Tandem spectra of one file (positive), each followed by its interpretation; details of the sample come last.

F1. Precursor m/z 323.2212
{"ions": [[95.0852,5,"C7H11+"],[107.0849,4],[109.1007,4],[119.0850,5,"C9H11+"],[121.1006,9,"C9H13+"],[131.0853,3],[133.1008,18,"C10H13+"],[135.0798,4],[135.1162,7,"C10H15+"],[145.1005,5,"C11H13+"],[147.1164,23,"C11H15+"],[149.0965,4],[157.1007,9,"C12H13+"],[159.1166,5,"C12H15+"],[161.0959,5,"C11H13O+"],[161.1319,5,"C12H17+"],[163.1117,4],[171.1163,13,"C13H15+"],[173.1320,5,"C13H17+"],[175.1112,6,"C12H15O+"],[185.1322,4],[187.1478,7,"C14H19+"],[189.1281,5],[189.1633,49,"C14H21+"],[203.1426,5,"C14H19O+"],[203.1789,29,"C15H23+"],[213.1633,52,"C16H21+"],[231.1381,4],[231.1738,100,"C16H23O+ (loss of C3H8O3)"],[245.1541,3],[249.1838,6,"C16H25O2+ (loss of C3H6O2)"],[259.1298,3],[263.1641,4],[287.9989,4],[291.1584,5],[295.1718,3]]}
Annotation?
Ion formula C19H31O4+; adduct and structure open. RT 8.4 min.

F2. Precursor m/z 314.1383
{"ions": [[268.0959,21,"C16H14NO3+ (loss of C2H6O)"],[269.0992,3],[286.1064,100,"C16H16NO4+ (loss of C2H4)"],[287.1095,18]]}
What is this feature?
C18H19NO4, seen as [M+H]+; assigned to Coumarin 314, CCOC(=O)c1cc2cc3c4c(c2oc1=O)CCCN4CCC3. Class: Coumarins and derivatives. RT 8.5 min.
Candidates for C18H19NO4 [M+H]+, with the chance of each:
90% Coumarin 314, CCOC(=O)c1cc2cc3c4c(c2oc1=O)CCCN4CCC3
10% not listed

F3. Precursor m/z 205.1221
{"ions": [[105.0695,1],[107.0851,1],[117.0696,1],[119.0852,1,"C9H11+ (loss of C4H6O2)"],[121.1005,1],[131.0852,9,"C10H11+ (loss of C3H6O2)"],[132.0927,1],[133.1008,1],[135.0803,1],[145.1008,2,"C11H13+ (loss of C2H4O2)"],[149.0597,1],[149.0957,2,"C10H13O+ (loss of C3H4O)"],[159.1165,25,"C12H15+ (loss of CH2O2)"],[161.1321,3,"C12H17+ (loss of CO2)"],[163.0751,1,"C10H11O2+ (loss of C3H6)"],[163.1113,1,"C11H15O+ (loss of C2H2O)"],[177.0908,1],[177.1271,4,"C12H17O+ (loss of CO)"],[187.1115,5,"C13H15O+ (loss of H2O)"],[190.0970,1],[205.1219,100,"C13H17O2+ precursor"]]}
What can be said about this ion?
Ion formula C13H17O2+; adduct and structure open. RT 8.5 min.

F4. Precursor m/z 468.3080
{"ions": [[52.0218,3],[104.1061,6,"C5H14NO+"],[184.0727,100,"C5H15NO4P+"],[208.1195,4],[236.1491,4],[244.1468,6],[246.1438,3],[396.1462,3],[450.1913,5],[450.2997,3]]}
Annotation?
LPC 14:0, C22H46NO7P, [M+H]+; lysophosphatidylcholine by its class-specific fragments. The spectrum gives chain length, not branching or attachment site. RT 8.6 min.

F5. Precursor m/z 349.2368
{"ions": [[95.0850,5,"C7H11+"],[107.0850,4,"C8H11+"],[109.1006,5,"C8H13+"],[119.0849,6,"C9H11+"],[121.1006,6,"C9H13+"],[123.1161,4,"C9H15+"],[131.0849,6,"C10H11+"],[133.1007,7,"C10H13+"],[135.1163,7,"C10H15+"],[145.1006,7,"C11H13+"],[147.1164,7,"C11H15+"],[149.0955,4],[157.1007,5,"C12H13+"],[159.1162,11,"C12H15+"],[161.1320,10,"C12H17+"],[169.1003,4,"C13H13+"],[171.1160,5,"C13H15+"],[173.0956,4],[173.1319,18,"C13H17+"],[175.1476,7,"C13H19+"],[183.1162,6,"C14H15+"],[187.1111,5,"C13H15O+"],[187.1475,5,"C14H19+"],[197.1320,6],[201.1270,6,"C14H17O+"],[211.1474,4],[213.1632,12,"C16H21+"],[215.1427,6,"C15H19O+"],[215.1787,72,"C16H23+"],[229.1610,7],[229.1943,48,"C17H25+"],[239.1787,41,"C18H23+"],[257.1892,100,"C18H25O+ (loss of C3H8O3)"],[275.1997,9,"C18H27O2+ (loss of C3H6O2)"],[331.2270,4],[349.2373,63,"C21H33O4+ precursor"]]}
What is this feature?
Ion formula C21H33O4+; adduct and structure open. RT 8.8 min.

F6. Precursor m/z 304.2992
{"ions": [[58.0648,1,"C3H8N+"],[91.0538,8,"C7H7+"],[92.0571,1],[212.2368,13,"C14H30N+ (loss of C7H8)"],[213.2402,2],[304.2991,100,"C21H38N+ precursor"]]}
What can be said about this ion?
[M]+ of C21H38N: Benzododecinium, CCCCCCCCCCCC[N+](C)(C)Cc1ccccc1, or an isomer much like it. Class: Benzene and substituted derivatives. RT 8.9 min.
Candidates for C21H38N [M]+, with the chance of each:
93% Benzododecinium, CCCCCCCCCCCC[N+](C)(C)Cc1ccccc1
7% not listed

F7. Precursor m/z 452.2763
{"ions": [[62.0598,7,"C2H8NO+"],[81.0696,3],[95.0854,5,"C7H11+"],[97.1013,3],[102.0549,5,"C4H8NO2+"],[109.1011,3],[115.0306,4],[121.1015,3],[124.0756,6,"C7H10NO+"],[133.1010,5,"C10H13+"],[135.1168,5,"C10H15+"],[144.1012,15,"C7H14NO2+"],[149.0963,4],[154.0499,3],[155.0106,4,"C3H8O5P+"],[159.0804,3],[161.0963,6,"C11H13O+"],[173.0965,3],[175.1129,3],[187.0763,3],[201.1273,3],[211.1126,4],[223.0530,3],[237.2234,3],[239.1439,5],[267.1378,5],[280.2639,6],[300.1642,3],[303.1149,3],[305.1135,3],[311.2572,100,"C19H35O3+"],[365.2696,4],[378.1478,4],[408.3496,5],[416.1235,3],[434.2783,3]]}
Best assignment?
LPE 16:1, C21H42NO7P, [M+H]+; lysophosphatidylethanolamine by its class-specific fragments. RT 8.9 min.

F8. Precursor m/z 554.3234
{"ions": [[86.0959,4,"C5H12N+"],[104.1064,41,"C5H14NO+"],[184.0727,100,"C5H15NO4P+"],[536.3125,3],[554.3284,10,"C29H49NO7P+ precursor"]]}
Best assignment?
LPC 21:6, C29H48NO7P, [M+H]+; lysophosphatidylcholine by its class-specific fragments. RT 8.9 min.

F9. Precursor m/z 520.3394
{"ions": [[86.0960,4],[104.1065,42,"C5H14NO+"],[184.0728,100,"C5H15NO4P+"],[190.0705,4],[236.1486,7],[258.1091,3],[337.2726,2],[502.3258,5,"C26H49NO6P+ (loss of H2O)"]]}
Which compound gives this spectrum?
lysophosphatidylcholine; LPC 18:2; C26H50NO7P; [M+H]+. The chain is known only by its carbons and double bonds. RT 9.2 min.

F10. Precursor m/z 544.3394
{"ions": [[86.0967,3],[104.1064,36,"C5H14NO+"],[184.0728,100,"C5H15NO4P+"],[196.0963,2],[252.1217,3],[275.1982,3],[452.2724,4],[470.2783,3],[506.3366,2],[525.3116,2],[526.3122,14]]}
Which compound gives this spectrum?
Fragments are those of a lysophosphatidylcholine. Mass fits LPC 20:4, C28H50NO7P, as [M+H]+. RT 9.2 min.

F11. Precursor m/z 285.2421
{"ions": [[57.0331,2,"C3H5O+"],[57.0695,5,"C4H9+"],[67.0539,2,"C5H7+"],[69.0694,3,"C5H9+"],[71.0851,12,"C5H11+"],[81.0694,5,"C6H9+"],[83.0850,3,"C6H11+"],[85.1006,9,"C6H13+"],[89.0592,2],[95.0850,12,"C7H11+"],[97.1005,4,"C7H13+"],[103.0748,2,"C5H11O2+"],[109.1005,9,"C8H13+"],[111.1163,3,"C8H15+"],[123.1162,5,"C9H15+"],[137.1317,3,"C10H17+"],[159.1158,2],[171.1162,2],[183.1164,3],[211.1118,2],[211.1471,3],[211.2052,7,"C14H27O+ (loss of C3H6O2)"],[225.1270,5],[225.1628,4],[227.1424,2],[229.1215,3],[229.2154,10,"C14H29O2+ (loss of C3H4O)"],[239.1431,2],[239.1784,3],[243.1371,4],[247.2261,3,"C14H31O3+ (loss of C3H2)"],[257.1523,3],[267.1377,4],[267.1734,6],[267.2104,3],[285.2421,100,"C17H33O3+ precursor"]]}
Which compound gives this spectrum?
Ion formula C17H33O3+; adduct and structure open. RT 9.2 min.

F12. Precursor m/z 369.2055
{"ions": [[83.0850,11,"C6H11+"],[95.0485,58,"C6H7O+"],[97.0641,9,"C6H9O+"],[107.0485,9,"C7H7O+"],[107.0850,8,"C8H11+"],[119.0851,9,"C9H11+"],[123.0434,15,"C7H7O2+"],[133.0643,11,"C9H9O+"],[137.0591,8,"C8H9O2+"],[139.0747,52,"C8H11O2+"],[145.0641,9,"C10H9O+"],[147.0433,10,"C9H7O2+"],[147.0798,13,"C10H11O+"],[161.0590,8,"C10H9O2+"],[161.0952,10,"C11H13O+"],[161.1319,12,"C12H17+"],[163.0748,25,"C10H11O2+"],[173.0955,10,"C12H13O+"],[187.1111,12,"C13H15O+"],[189.0901,10,"C12H13O2+"],[213.1268,9,"C15H17O+"],[215.1059,22,"C14H15O2+"],[227.1056,9,"C15H15O2+"],[227.1420,10,"C16H19O+"],[233.1162,29,"C14H17O3+"],[241.1215,9,"C16H17O2+"],[255.1371,23,"C17H19O2+"],[265.1213,21,"C18H17O2+"],[283.1316,31,"C18H19O3+ (loss of C5H10O)"],[301.1423,74,"C18H21O4+ (loss of C5H8)"],[309.1836,9,"C21H25O2+ (loss of C2H4O2)"],[325.1788,16,"C21H25O3+ (loss of C2H4O)"],[337.1783,8,"C22H25O3+ (loss of CH4O)"],[351.1941,21,"C23H27O3+ (loss of H2O)"],[351.2314,11],[369.2045,100,"C23H29O4+ precursor"]]}
What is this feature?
The ion is best explained as C23H29O4+. RT 9.3 min.

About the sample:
Source given for the study: environmental samples
MS platform: LTQ Orbitrap Elite
Study design: Marine dissolved organic matter was collected from a pier over a diel cycle in 2022 and profiled by non-targeted LC-MS/MS in positive mode.
Sample: method: positive mode DDA LC-MS/MS, LTQ Orbitrap Elite; extract: PPL solid-phase extraction; material: seawater dissolved organic matter; setting: coastal pier, diel sampling
Data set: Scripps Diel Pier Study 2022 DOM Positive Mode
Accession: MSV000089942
